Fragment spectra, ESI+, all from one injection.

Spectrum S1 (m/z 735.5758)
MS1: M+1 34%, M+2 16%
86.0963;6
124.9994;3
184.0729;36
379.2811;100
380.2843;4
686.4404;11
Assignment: No annotation. Eluted at 386 s. Collision energy 32.

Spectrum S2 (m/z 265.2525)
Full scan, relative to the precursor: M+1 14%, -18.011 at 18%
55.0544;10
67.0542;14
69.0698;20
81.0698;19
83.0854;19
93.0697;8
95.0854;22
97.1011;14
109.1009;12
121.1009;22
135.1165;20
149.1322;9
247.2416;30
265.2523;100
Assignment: Composition C18H33O+; not identified further. Class: Fatty Acyls. May be an in-source fragment. Confidence 1.00. Eluted at 386 s. Collision energy 32.
Fragment ions: m/z 55.0544 C4H7+; m/z 67.0542 C5H7+; m/z 69.0698 C5H9+; m/z 81.0698 C6H9+; m/z 83.0854 C6H11+; m/z 93.0697 C7H9+; m/z 95.0854 C7H11+; m/z 97.1011 C7H13+; m/z 109.1009 C8H13+; m/z 135.1165 C10H15+; m/z 149.1322 C11H17+; m/z 247.2416 C18H31+ (loss of H2O); m/z 265.2523 precursor

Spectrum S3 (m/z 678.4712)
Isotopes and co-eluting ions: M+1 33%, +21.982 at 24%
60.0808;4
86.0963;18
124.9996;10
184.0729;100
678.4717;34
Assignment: Composition C35H69NO9P+; not identified further. Class: Glycerophospholipids. Confidence 0.98. Eluted at 387 s. Collision energy 32.
Fragment ions: m/z 60.0808 C3H10N+; m/z 86.0963 C5H12N+; m/z 124.9996 C2H6O4P+; m/z 184.0729 C5H15NO4P+; m/z 678.4717 precursor

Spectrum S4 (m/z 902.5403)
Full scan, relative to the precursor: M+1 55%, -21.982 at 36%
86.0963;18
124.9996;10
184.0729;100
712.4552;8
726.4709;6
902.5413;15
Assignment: Not annotated. Eluted at 387 s. Collision energy 32.

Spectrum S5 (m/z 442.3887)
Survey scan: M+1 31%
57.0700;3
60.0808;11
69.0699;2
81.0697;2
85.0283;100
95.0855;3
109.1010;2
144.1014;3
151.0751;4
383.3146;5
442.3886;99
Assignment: CAR 19:0, C26H51NO4, [M+H]+; acylcarnitine by its class-specific fragments. Eluted at 388 s. Collision energy 32.
Fragment ions: m/z 60.0808 C3H10N+; m/z 85.0283 C4H5O2+; m/z 383.3146 C23H43O4+ (loss of C3H9N); m/z 442.3886 precursor

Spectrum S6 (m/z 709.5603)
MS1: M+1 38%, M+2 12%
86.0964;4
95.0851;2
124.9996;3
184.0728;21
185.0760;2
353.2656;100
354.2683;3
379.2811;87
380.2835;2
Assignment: No confident match or formula. Eluted at 388 s. Collision energy 32.

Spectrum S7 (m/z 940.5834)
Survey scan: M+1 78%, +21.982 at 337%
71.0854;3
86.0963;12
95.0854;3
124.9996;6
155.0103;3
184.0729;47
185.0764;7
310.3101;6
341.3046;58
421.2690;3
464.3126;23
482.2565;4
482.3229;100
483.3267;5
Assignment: No confident match or formula. Eluted at 388 s. Collision energy 32.

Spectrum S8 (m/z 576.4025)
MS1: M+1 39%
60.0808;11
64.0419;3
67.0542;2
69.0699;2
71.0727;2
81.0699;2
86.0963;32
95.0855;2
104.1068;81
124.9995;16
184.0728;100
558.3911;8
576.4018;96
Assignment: [M+H]+ of LPC 22:2, C30H58NO7P (rule-based lipid annotation). Double-bond position and branching are not determined. Eluted at 388 s. Collision energy 32.
Fragment ions: m/z 60.0808 C3H10N+; m/z 86.0963 C5H12N+; m/z 104.1068 C5H14NO+; m/z 124.9995 C2H6O4P+; m/z 184.0728 C5H15NO4P+; m/z 558.3911 C30H57NO6P+ (loss of H2O); m/z 576.4018 precursor

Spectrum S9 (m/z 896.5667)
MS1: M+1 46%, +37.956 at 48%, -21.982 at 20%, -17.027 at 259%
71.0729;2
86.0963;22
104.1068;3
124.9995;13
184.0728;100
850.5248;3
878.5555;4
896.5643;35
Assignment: No confident match or formula. Eluted at 389 s. Collision energy 32.

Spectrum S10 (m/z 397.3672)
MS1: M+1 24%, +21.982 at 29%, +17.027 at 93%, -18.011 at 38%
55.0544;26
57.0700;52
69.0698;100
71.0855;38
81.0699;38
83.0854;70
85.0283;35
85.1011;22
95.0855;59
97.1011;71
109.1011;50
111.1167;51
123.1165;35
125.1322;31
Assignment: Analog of FA 22:1; mass difference +58.0419, +C3H6O. So [M+H]+ of C25H48O3. The link is tentative. Eluted at 389 s. Collision energy 32.
Fragment ions: m/z 55.0544 C4H7+; m/z 57.0700 C4H9+; m/z 69.0698 C5H9+; m/z 71.0855 C5H11+; m/z 81.0699 C6H9+; m/z 83.0854 C6H11+; m/z 85.1011 C6H13+; m/z 95.0855 C7H11+; m/z 97.1011 C7H13+; m/z 109.1011 C8H13+; m/z 111.1167 C8H15+; m/z 125.1322 C9H17+

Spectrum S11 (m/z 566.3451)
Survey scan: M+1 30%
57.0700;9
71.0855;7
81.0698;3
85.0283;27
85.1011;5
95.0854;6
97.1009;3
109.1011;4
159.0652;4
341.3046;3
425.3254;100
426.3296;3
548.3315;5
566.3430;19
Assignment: Composition C27H53NO9P+; not identified further. Class: Glycerophospholipids. Confidence 0.96. Eluted at 390 s. Collision energy 32.
Fragment ions: m/z 57.0700 C4H9+; m/z 71.0855 C5H11+; m/z 85.0283 C4H5O2+; m/z 85.1011 C6H13+; m/z 95.0854 C7H11+; m/z 109.1011 C8H13+; m/z 425.3254 C25H45O5+; m/z 548.3315 C27H51NO8P+ (loss of H2O); m/z 566.3430 precursor

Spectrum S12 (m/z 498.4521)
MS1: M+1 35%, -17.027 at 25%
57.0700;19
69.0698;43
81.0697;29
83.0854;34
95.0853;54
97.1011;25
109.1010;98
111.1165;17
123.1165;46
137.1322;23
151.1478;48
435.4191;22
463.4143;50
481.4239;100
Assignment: Composition C30H60NO4+; not identified further. Confidence 0.98. Eluted at 390 s. Collision energy 32.
Fragment ions: m/z 57.0700 C4H9+; m/z 69.0698 C5H9+; m/z 81.0697 C6H9+; m/z 83.0854 C6H11+; m/z 95.0853 C7H11+; m/z 97.1011 C7H13+; m/z 109.1010 C8H13+; m/z 111.1165 C8H15+; m/z 137.1322 C10H17+; m/z 151.1478 C11H19+; m/z 435.4191 C29H55O2+ (loss of CH5NO2); m/z 463.4143 C30H55O3+ (loss of H2O + NH3); m/z 481.4239 C30H57O4+ (loss of NH3)

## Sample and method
Source: Mus musculus
MS platform: Thermo Q Exactive HF hybrid Orbitrap
This injection: medium: standard chow diet; material: liver
Study: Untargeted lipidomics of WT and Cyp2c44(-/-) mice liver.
